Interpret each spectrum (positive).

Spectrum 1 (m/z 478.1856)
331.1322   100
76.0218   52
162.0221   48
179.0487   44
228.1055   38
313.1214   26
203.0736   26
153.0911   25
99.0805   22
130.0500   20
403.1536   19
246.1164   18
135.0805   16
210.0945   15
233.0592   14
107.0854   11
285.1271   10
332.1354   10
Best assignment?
C19H32N3O9S+; most likely C19H31N3O9S as [M+H]+. No structure assigned. Class: Carboxylic acids and derivatives. Estimated probability 0.98. tR 3.1 min.
Peak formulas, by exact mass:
- 76.0218 C2H6NS+
- 99.0805 C6H11O+
- 107.0854 C8H11+
- 130.0500 C5H8NO3+
- 135.0805 C9H11O+
- 153.0911 C9H13O2+
- 162.0221 C5H8NO3S+
- 203.0736 C9H15O3S+
- 210.0945 C11H16NOS+
- 228.1055 C11H18NO2S+
- 246.1164 C11H20NO3S+
- 285.1271 C13H21N2O3S+
- 313.1214 C14H21N2O4S+
- 331.1322 C14H23N2O5S+
- 403.1536 C17H27N2O7S+ loss of C2H5NO2
Candidates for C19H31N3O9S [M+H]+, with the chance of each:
- CCCCCC(=O)C(CC(=O)O)SCC(NC(=O)CCC(N)C(=O)O)C(=O)NCC(=O)O (in silico): 5%
- NC(CCC(=O)NC(CSC1CC(=O)OC1CCCCCO)C(=O)NCC(=O)O)C(=O)O (in silico): 4%
- CCCCCC(=O)CC(SCC(NC(=O)CCC(N)C(=O)O)C(=O)NCC(=O)O)C(=O)O (in silico): 3%
- none of these: 88%

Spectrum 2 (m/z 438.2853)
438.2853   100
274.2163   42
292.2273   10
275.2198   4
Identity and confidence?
Tentative composition C24H40NO6+. Estimated probability 0.57. tR 3.9 min.
Peak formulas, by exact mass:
- 274.2163 C18H28NO+
- 292.2273 C18H30NO2+
- 438.2853 C24H40NO6+ (precursor)

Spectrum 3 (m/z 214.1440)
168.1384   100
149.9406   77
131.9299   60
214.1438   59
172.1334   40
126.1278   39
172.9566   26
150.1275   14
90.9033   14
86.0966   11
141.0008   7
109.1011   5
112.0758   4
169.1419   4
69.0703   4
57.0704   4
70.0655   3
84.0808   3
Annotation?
C11H20NO3+; most likely C11H19NO3 as [M+H]+. No structure assigned. Class: Carboxylic acids and derivatives. Estimated probability 0.95. tR 3.9 min.
Peak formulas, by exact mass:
- 86.0966 C5H12N+
- 109.1011 C8H13+
- 112.0758 C6H10NO+
- 126.1278 C8H16N+ loss of C3H4O3
- 150.1275 C10H16N+ loss of CH2O2 + H2O
- 168.1384 C10H18NO+ loss of CH2O2
- 172.1334 C9H18NO2+ loss of C2H2O
- 214.1438 C11H20NO3+ (precursor)
Candidates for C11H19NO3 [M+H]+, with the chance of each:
- 4-methyl-2-[[(Z)-4-oxopent-2-en-2-yl]amino]pentanoic acid, CC(=O)C=C(C)NC(CC(C)C)C(=O)O: 30%
- none of these: 70%

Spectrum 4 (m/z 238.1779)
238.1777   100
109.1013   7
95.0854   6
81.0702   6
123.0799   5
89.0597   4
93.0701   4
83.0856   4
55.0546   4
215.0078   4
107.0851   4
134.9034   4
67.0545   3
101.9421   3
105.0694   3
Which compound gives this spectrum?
Ion formula C12H25NNaO2+; adduct and structure open. This ion alone may not settle the call. Estimated probability 0.98. tR 4.0 min.
Peak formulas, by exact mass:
- 55.0546 C4H7+
- 67.0545 C5H7+
- 81.0702 C6H9+
- 83.0856 C6H11+
- 93.0701 C7H9+
- 95.0854 C7H11+
- 105.0694 C8H9+
- 107.0851 C8H11+
- 109.1013 C8H13+
- 123.0799 C8H11O+
- 238.1777 C12H25NNaO2+ (precursor)

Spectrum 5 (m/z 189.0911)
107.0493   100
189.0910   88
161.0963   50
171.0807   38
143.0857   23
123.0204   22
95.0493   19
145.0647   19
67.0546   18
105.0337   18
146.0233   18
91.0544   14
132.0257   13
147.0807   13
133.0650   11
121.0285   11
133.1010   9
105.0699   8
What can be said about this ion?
Ion formula C12H13O2+; adduct and structure open. Estimated probability 1.00. tR 4.0 min.
Peak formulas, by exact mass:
- 67.0546 C5H7+
- 91.0544 C7H7+ loss of C5H6O2
- 95.0493 C6H7O+ loss of C6H6O
- 105.0337 C7H5O+ loss of C5H8O
- 105.0699 C8H9+ loss of C4H4O2
- 107.0493 C7H7O+ loss of C5H6O
- 121.0285 C7H5O2+ loss of C5H8
- 133.0650 C9H9O+ loss of C3H4O
- 133.1010 C10H13+ loss of C2O2
- 143.0857 C11H11+ loss of CH2O2
- 145.0647 C10H9O+ loss of C2H4O
- 147.0807 C10H11O+ loss of C2H2O
- 161.0963 C11H13O+ loss of CO
- 171.0807 C12H11O+ loss of H2O
- 189.0910 C12H13O2+ (precursor)

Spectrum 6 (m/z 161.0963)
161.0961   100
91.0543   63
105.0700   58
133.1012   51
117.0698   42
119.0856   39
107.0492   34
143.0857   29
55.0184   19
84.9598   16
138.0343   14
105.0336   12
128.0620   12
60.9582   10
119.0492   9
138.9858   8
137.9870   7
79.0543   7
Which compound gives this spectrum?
Ion formula C11H13O+; adduct and structure open. Estimated probability 1.00. Possibly an in-source product of scan 5. tR 4.0 min.
Peak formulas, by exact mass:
- 55.0184 C3H3O+
- 79.0543 C6H7+ loss of C5H6O
- 91.0543 C7H7+ loss of C4H6O
- 105.0336 C7H5O+ loss of C4H8
- 105.0700 C8H9+ loss of C3H4O
- 107.0492 C7H7O+ loss of C4H6
- 117.0698 C9H9+ loss of C2H4O
- 119.0492 C8H7O+ loss of C3H6
- 119.0856 C9H11+ loss of C2H2O
- 128.0620 C10H8+•
- 133.1012 C10H13+ loss of CO
- 143.0857 C11H11+ loss of H2O
- 161.0961 C11H13O+ (precursor)

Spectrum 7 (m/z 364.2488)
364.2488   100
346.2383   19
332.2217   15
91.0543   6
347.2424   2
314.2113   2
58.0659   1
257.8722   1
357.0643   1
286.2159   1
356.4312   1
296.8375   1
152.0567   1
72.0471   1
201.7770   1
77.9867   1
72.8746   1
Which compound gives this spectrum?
C21H34NO4+; most likely C21H33NO4 as [M+H]+. No structure assigned. Class: Prenol lipids. Estimated probability 0.93. tR 4.1 min.
Peak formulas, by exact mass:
- 58.0659 C3H8N+
- 91.0543 C7H7+
- 286.2159 C19H28NO+ loss of C2H6O3
- 314.2113 C20H28NO2+ loss of CH6O2
- 332.2217 C20H30NO3+ loss of CH4O
- 346.2383 C21H32NO3+ loss of H2O
- 364.2488 C21H34NO4+ (precursor)
Candidates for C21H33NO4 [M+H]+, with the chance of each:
- CCN1CC2CCC(OC)C34C2CC(C13)C1(O)CC(O)C2CC4C1C2O (in silico): 6%
- COC1CC2(O)C3CC4C5(C)CCC(O)C4(C4CC1C(O)C42)C3N(C)C5 (in silico): 5%
- none of these: 89%

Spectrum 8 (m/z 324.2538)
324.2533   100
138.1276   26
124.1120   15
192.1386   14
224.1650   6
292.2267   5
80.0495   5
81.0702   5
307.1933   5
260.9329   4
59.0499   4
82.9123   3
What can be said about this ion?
Ion formula C19H34NO3+; adduct and structure open. Estimated probability 0.97. tR 4.2 min.
Peak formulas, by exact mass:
- 59.0499 C3H7O+
- 80.0495 C5H6N+
- 81.0702 C6H9+
- 124.1120 C8H14N+
- 138.1276 C9H16N+
- 192.1386 C12H18NO+
- 224.1650 C13H22NO2+
- 292.2267 C18H30NO2+ loss of CH4O
- 324.2533 C19H34NO3+ (precursor)
Candidates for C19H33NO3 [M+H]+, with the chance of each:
- CCCC1OC(=O)C=C(N2CCCC2C(CC)(CC)OC)C1C: 9%
- CCC(O)C(C)=CCC(C)C=C1CN2CCCC2C(C)(O)C1O: 8%
- CCC(CC)(OC)C1CCCN1C1=CC(=O)OC(C(C)C)C1C: 7%
- none of these: 76%

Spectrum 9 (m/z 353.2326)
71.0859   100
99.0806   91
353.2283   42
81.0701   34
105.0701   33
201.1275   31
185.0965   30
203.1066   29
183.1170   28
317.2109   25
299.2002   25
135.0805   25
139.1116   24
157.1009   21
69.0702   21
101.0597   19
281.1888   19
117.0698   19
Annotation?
Ion formula C20H33O5+; adduct and structure open. Estimated probability 1.00. tR 4.2 min.
Peak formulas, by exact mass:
- 69.0702 C5H9+
- 71.0859 C5H11+
- 81.0701 C6H9+
- 99.0806 C6H11O+
- 101.0597 C5H9O2+
- 105.0701 C8H9+
- 117.0698 C9H9+
- 135.0805 C9H11O+
- 139.1116 C9H15O+
- 157.1009 C12H13+
- 183.1170 C14H15+
- 185.0965 C13H13O+
- 299.2002 C20H27O2+ loss of 3 H2O
- 317.2109 C20H29O3+ loss of 2 H2O
- 353.2283 C20H33O5+ (precursor)

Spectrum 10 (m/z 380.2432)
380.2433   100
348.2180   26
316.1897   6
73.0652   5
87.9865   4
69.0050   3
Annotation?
Ion formula C21H34NO5+; adduct and structure open. Estimated probability 0.96. tR 4.3 min.
Peak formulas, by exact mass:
- 73.0652 C4H9O+
- 348.2180 C20H30NO4+ loss of CH4O
- 380.2433 C21H34NO5+ (precursor)
Candidates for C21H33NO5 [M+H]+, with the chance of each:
- COC1CC2CC3OCOC3CC2C2C1C1CCC3OCOC3C1CN2C: 7%
- COC1CC2OCOC2C2CN(C)C3C4CC5OCOC5CC4CCC3C12: 5%
- none of these: 88%

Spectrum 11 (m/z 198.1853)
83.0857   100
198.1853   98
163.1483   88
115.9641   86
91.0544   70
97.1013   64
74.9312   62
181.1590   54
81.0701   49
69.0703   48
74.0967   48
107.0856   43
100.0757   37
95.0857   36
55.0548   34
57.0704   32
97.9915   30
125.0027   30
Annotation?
Ion formula C12H24NO+; adduct and structure open. Estimated probability 1.00. tR 4.3 min.
Peak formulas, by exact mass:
- 55.0548 C4H7+
- 57.0704 C4H9+
- 69.0703 C5H9+
- 74.0967 C4H12N+
- 81.0701 C6H9+
- 83.0857 C6H11+
- 91.0544 C7H7+
- 95.0857 C7H11+
- 97.1013 C7H13+
- 100.0757 C5H10NO+ loss of C7H14
- 107.0856 C8H11+ loss of C4H13NO
- 163.1483 C12H19+ loss of H2O + NH3
- 181.1590 C12H21O+ loss of NH3
- 198.1853 C12H24NO+ (precursor)

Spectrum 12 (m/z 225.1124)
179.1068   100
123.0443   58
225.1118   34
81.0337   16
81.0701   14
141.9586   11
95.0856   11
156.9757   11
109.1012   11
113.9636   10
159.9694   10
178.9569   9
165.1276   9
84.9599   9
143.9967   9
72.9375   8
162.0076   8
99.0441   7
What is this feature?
C12H17O4+; most likely C12H16O4 as [M+H]+. No structure assigned. Estimated probability 0.99. tR 4.5 min.
Peak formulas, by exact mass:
- 81.0337 C5H5O+
- 81.0701 C6H9+
- 95.0856 C7H11+
- 99.0441 C5H7O2+
- 109.1012 C8H13+
- 123.0443 C7H7O2+
- 179.1068 C11H15O2+ loss of CH2O2
- 225.1118 C12H17O4+ (precursor)
Candidates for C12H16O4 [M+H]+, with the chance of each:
- Olivetolcarboxylic acid, CCCCCc1cc(O)cc(O)c1C(=O)O: 12%
- 2-hydroxy-5-butoxyphenylacetic acid, CCCCOc1ccc(O)c(CC(=O)O)c1: 9%
- none of these: 79%

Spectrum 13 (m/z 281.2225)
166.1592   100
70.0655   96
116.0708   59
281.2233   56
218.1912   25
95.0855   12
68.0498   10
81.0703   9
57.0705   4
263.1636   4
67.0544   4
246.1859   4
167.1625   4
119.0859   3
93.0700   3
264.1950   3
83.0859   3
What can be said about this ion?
Tentative composition C16H29N2O2+. Class: Carboxylic acids and derivatives. Estimated probability 0.68. tR 4.6 min.
Peak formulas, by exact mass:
- 57.0705 C4H9+
- 68.0498 C4H6N+
- 70.0655 C4H8N+
- 81.0703 C6H9+
- 95.0855 C7H11+
- 116.0708 C5H10NO2+
- 166.1592 C11H20N+
- 218.1912 C15H24N+ loss of CH5NO2
- 281.2233 C16H29N2O2+ (precursor)

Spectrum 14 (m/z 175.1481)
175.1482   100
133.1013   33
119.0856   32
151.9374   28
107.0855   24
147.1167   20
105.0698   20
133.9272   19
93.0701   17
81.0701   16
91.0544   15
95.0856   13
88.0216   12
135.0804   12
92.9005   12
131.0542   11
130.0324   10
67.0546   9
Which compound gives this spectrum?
Ion formula C13H19+; adduct and structure open. Estimated probability 0.99. tR 4.7 min.
Peak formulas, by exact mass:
- 67.0546 C5H7+
- 81.0701 C6H9+ loss of C7H10
- 91.0544 C7H7+ loss of C6H12
- 93.0701 C7H9+ loss of C6H10
- 95.0856 C7H11+ loss of C6H8
- 105.0698 C8H9+ loss of C5H10
- 107.0855 C8H11+ loss of C5H8
- 119.0856 C9H11+ loss of C4H8
- 133.1013 C10H13+ loss of C3H6
- 147.1167 C11H15+ loss of C2H4
- 175.1482 C13H19+ (precursor)

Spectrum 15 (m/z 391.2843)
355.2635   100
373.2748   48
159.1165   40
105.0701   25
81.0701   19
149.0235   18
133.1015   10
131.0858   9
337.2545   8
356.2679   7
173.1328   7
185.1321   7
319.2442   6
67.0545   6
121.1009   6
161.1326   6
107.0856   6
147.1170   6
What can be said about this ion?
Ion formula C24H39O4+; adduct and structure open. Class: Steroids and steroid derivatives. Estimated probability 1.00. tR 4.7 min.
Peak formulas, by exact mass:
- 67.0545 C5H7+
- 81.0701 C6H9+
- 105.0701 C8H9+
- 107.0856 C8H11+
- 121.1009 C9H13+
- 131.0858 C10H11+
- 133.1015 C10H13+
- 147.1170 C11H15+
- 149.0235 C8H5O3+
- 159.1165 C12H15+
- 161.1326 C12H17+
- 173.1328 C13H17+
- 185.1321 C14H17+
- 355.2635 C24H35O2+ loss of 2 H2O
- 373.2748 C24H37O3+ loss of H2O

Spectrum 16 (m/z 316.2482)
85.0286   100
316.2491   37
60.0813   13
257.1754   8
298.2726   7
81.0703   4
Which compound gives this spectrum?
C17H33NO4, seen as [M+H]+: CAR 10:0. Class: acylcarnitine. tR 4.7 min.
Peak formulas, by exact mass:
- 60.0813 C3H10N+
- 81.0703 C6H9+
- 85.0286 C4H5O2+
- 257.1754 C14H25O4+ loss of C3H9N
- 316.2491 C17H34NO4+ (precursor)

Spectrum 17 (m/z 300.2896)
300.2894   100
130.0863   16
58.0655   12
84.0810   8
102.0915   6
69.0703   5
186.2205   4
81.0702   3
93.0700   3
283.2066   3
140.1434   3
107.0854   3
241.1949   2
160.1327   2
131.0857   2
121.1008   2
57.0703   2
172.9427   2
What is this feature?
Ion formula C18H38NO2+; adduct and structure open. Estimated probability 0.95. tR 4.8 min.
Peak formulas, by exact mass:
- 57.0703 C4H9+
- 58.0655 C3H8N+
- 69.0703 C5H9+
- 81.0702 C6H9+
- 84.0810 C5H10N+
- 93.0700 C7H9+
- 102.0915 C5H12NO+
- 107.0854 C8H11+
- 121.1008 C9H13+
- 130.0863 C6H12NO2+
- 140.1434 C9H18N+
- 160.1327 C8H18NO2+
- 300.2894 C18H38NO2+ (precursor)

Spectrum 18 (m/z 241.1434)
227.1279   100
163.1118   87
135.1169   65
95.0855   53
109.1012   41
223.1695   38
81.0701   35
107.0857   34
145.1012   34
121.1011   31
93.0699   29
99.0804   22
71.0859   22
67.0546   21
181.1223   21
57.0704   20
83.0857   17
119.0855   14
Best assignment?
C13H21O4+; most likely C13H20O4 as [M+H]+. No structure assigned. Estimated probability 0.95. tR 4.9 min.
Peak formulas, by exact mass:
- 57.0704 C4H9+
- 67.0546 C5H7+
- 71.0859 C5H11+
- 81.0701 C6H9+
- 83.0857 C6H11+
- 93.0699 C7H9+
- 95.0855 C7H11+
- 99.0804 C6H11O+
- 107.0857 C8H11+
- 109.1012 C8H13+
- 119.0855 C9H11+
- 121.1011 C9H13+
- 135.1169 C10H15+
- 145.1012 C11H13+ loss of C2H8O4
- 163.1118 C11H15O+ loss of C2H6O3
- 181.1223 C11H17O2+ loss of C2H4O2
- 227.1279 C12H19O4+ loss of CH2

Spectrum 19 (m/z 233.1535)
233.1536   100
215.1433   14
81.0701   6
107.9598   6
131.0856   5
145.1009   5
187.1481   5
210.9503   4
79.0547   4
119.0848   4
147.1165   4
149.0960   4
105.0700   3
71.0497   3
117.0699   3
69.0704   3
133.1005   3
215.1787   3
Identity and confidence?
Ion formula C15H21O2+; adduct and structure open. Estimated probability 1.00. tR 4.9 min.
Peak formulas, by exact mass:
- 69.0704 C5H9+
- 71.0497 C4H7O+
- 79.0547 C6H7+
- 81.0701 C6H9+
- 105.0700 C8H9+
- 117.0699 C9H9+
- 119.0848 C9H11+
- 131.0856 C10H11+
- 133.1005 C10H13+
- 145.1009 C11H13+ loss of C4H8O2
- 147.1165 C11H15+ loss of C4H6O2
- 149.0960 C10H13O+ loss of C5H8O
- 187.1481 C14H19+ loss of CH2O2
- 215.1433 C15H19O+ loss of H2O
- 233.1536 C15H21O2+ (precursor)
Candidates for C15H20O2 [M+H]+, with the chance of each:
- C=C1C(=O)OC2CC3(C)CCCC(=C)C3CC12: 12%
- none of these: 88%

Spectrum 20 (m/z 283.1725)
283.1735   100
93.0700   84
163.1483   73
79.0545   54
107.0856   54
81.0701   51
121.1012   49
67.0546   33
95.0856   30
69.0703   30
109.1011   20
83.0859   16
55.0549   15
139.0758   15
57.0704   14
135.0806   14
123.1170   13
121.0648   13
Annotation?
Ion formula C16H27O2S+; adduct and structure open. This ion alone may not settle the call. Estimated probability 0.91. tR 4.9 min.
Peak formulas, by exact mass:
- 55.0549 C4H7+
- 57.0704 C4H9+
- 67.0546 C5H7+
- 69.0703 C5H9+
- 79.0545 C6H7+
- 81.0701 C6H9+
- 83.0859 C6H11+
- 93.0700 C7H9+
- 95.0856 C7H11+
- 107.0856 C8H11+
- 109.1011 C8H13+
- 121.0648 C8H9O+
- 121.1012 C9H13+
- 123.1170 C9H15+
- 135.0806 C9H11O+
- 139.0758 C8H11O2+
- 163.1483 C12H19+
- 283.1735 C16H27O2S+ (precursor)

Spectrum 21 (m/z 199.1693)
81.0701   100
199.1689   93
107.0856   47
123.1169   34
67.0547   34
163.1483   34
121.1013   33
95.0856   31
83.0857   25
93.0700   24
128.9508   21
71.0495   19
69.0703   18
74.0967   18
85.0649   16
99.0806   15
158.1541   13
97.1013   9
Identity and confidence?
Ion formula C12H23O2+; adduct and structure open. Estimated probability 1.00. tR 4.9 min.
Peak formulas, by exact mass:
- 67.0547 C5H7+
- 69.0703 C5H9+
- 71.0495 C4H7O+
- 81.0701 C6H9+
- 83.0857 C6H11+
- 85.0649 C5H9O+
- 93.0700 C7H9+
- 95.0856 C7H11+
- 97.1013 C7H13+
- 99.0806 C6H11O+
- 107.0856 C8H11+ loss of C4H12O2
- 121.1013 C9H13+ loss of C3H10O2
- 123.1169 C9H15+ loss of C3H8O2
- 163.1483 C12H19+ loss of 2 H2O
- 199.1689 C12H23O2+ (precursor)

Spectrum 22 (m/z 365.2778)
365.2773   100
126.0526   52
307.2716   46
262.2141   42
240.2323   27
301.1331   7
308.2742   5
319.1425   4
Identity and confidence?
[M+Na]+ of C19H38N2O3: Lauramidopropyl betaine, CCCCCCCCCCCC(=O)NCCC[N+](C)(C)CC(=O)[O-], or an isomer much like it. Class: Carboxylic acids and derivatives. Estimated probability 0.93. tR 4.9 min.
Peak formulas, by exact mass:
- 126.0526 C4H9NNaO2+
- 240.2323 C15H30NO+
- 262.2141 C15H29NNaO+
- 307.2716 C17H36N2NaO+ loss of C2H2O2
- 365.2773 C19H38N2NaO3+ (precursor)
Candidates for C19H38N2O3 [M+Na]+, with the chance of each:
- Lauramidopropyl betaine, CCCCCCCCCCCC(=O)NCCC[N+](C)(C)CC(=O)[O-]: 93%
- none of these: 7%

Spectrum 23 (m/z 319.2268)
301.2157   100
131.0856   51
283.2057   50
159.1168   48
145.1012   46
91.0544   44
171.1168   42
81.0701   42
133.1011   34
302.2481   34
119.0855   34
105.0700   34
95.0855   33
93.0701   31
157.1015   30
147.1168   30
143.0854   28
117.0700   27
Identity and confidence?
Ion formula C20H31O3+; adduct and structure open. Estimated probability 1.00. tR 4.9 min.
Peak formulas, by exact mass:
- 81.0701 C6H9+
- 91.0544 C7H7+
- 93.0701 C7H9+
- 95.0855 C7H11+
- 105.0700 C8H9+
- 117.0700 C9H9+
- 119.0855 C9H11+
- 131.0856 C10H11+
- 133.1011 C10H13+
- 143.0854 C11H11+
- 145.1012 C11H13+
- 147.1168 C11H15+
- 157.1015 C12H13+
- 159.1168 C12H15+
- 171.1168 C13H15+
- 283.2057 C20H27O+ loss of 2 H2O
- 301.2157 C20H29O2+ loss of H2O

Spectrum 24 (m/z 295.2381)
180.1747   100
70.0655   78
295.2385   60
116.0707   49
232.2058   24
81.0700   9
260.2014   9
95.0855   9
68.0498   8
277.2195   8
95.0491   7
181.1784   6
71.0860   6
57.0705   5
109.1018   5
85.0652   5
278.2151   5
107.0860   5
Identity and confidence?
Tentative composition C17H31N2O2+. This ion alone may not settle the call. Estimated probability 0.89. tR 4.9 min.
Peak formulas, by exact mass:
- 57.0705 C4H9+
- 68.0498 C4H6N+
- 70.0655 C4H8N+
- 71.0860 C5H11+
- 81.0700 C6H9+
- 85.0652 C5H9O+
- 95.0491 C6H7O+
- 95.0855 C7H11+
- 107.0860 C8H11+
- 109.1018 C8H13+
- 116.0707 C5H10NO2+
- 180.1747 C12H22N+
- 232.2058 C16H26N+ loss of CH5NO2
- 260.2014 C17H26NO+ loss of H2O + NH3
- 295.2385 C17H31N2O2+ (precursor)

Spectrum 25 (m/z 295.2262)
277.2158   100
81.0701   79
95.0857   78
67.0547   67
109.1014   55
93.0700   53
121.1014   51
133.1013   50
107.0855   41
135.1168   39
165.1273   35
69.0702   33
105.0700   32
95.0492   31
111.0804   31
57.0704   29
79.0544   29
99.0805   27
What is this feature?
[M+H]+ of C18H30O3. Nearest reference: FA 18:3;O; the fit is partial. The places of the oxygens and of any double bond are not determined. Compound class: fatty acid. tR 5.0 min.
Peak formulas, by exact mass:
- 57.0704 C4H9+
- 67.0547 C5H7+
- 69.0702 C5H9+
- 79.0544 C6H7+
- 81.0701 C6H9+
- 93.0700 C7H9+
- 95.0492 C6H7O+
- 95.0857 C7H11+
- 99.0805 C6H11O+
- 105.0700 C8H9+
- 107.0855 C8H11+
- 109.1014 C8H13+
- 121.1014 C9H13+
- 133.1013 C10H13+
- 135.1168 C10H15+
- 165.1273 C11H17O+
- 277.2158 C18H29O2+ loss of H2O

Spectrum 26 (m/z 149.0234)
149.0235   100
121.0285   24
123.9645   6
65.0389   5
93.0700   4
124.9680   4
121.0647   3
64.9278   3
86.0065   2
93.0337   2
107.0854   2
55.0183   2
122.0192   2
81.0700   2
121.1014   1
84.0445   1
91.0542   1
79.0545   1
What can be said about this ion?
Ion formula C8H5O3+; adduct and structure open. Estimated probability 1.00. tR 5.1 min.
Peak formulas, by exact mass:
- 65.0389 C5H5+ loss of C3O3
- 93.0337 C6H5O+ loss of C2O2
- 121.0285 C7H5O2+ loss of CO
- 149.0235 C8H5O3+ (precursor)

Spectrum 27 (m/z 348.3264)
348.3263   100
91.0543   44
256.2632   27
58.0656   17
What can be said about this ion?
Ion formula C23H42NO+; adduct and structure open. Class: Benzene and substituted derivatives. Estimated probability 1.00. tR 5.1 min.
Peak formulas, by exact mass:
- 58.0656 C3H8N+
- 91.0543 C7H7+
- 256.2632 C16H34NO+ loss of C7H8
- 348.3263 C23H42NO+ (precursor)

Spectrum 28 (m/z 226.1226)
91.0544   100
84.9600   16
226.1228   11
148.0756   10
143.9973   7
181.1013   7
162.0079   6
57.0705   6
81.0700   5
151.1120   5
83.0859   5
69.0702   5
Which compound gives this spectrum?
C15H16NO+; most likely C15H15NO as [M+H]+. No structure assigned. Estimated probability 0.95. tR 5.1 min.
Peak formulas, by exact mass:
- 57.0705 C4H9+
- 69.0702 C5H9+
- 81.0700 C6H9+
- 83.0859 C6H11+
- 91.0544 C7H7+
- 148.0756 C9H10NO+ loss of C6H6
- 181.1013 C14H13+ loss of CH3NO
- 226.1228 C15H16NO+ (precursor)

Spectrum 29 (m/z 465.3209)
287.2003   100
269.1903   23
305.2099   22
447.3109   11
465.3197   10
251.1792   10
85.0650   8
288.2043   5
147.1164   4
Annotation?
C27H45O6+; most likely C27H44O6 as [M+H]+. No structure assigned. Class: Steroids and steroid derivatives. Estimated probability 0.96. tR 5.1 min.
Peak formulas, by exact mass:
- 85.0650 C5H9O+
- 251.1792 C19H23+
- 287.2003 C19H27O2+
- 447.3109 C27H43O5+ loss of H2O
- 465.3197 C27H45O6+ (precursor)
Candidates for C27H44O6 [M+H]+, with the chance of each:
- atroviolacegenin, CC1C2C(CC3C4CC(O)C5CC(O)C(O)CC5(C)C4CCC32C)OC12CCC(CO)CO2: 16%
- none of these: 84%

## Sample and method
Sample origin: Mus musculus
Mass spectrometer: Q Exactive
Sample metadata: extract: methanol-water (4:1); treatment: sleep deprivation; material: serum; strain: C57BL/6N; method: C18 reverse phase, positive mode, Q Exactive
Project: ONR Primary - plasma
Accession: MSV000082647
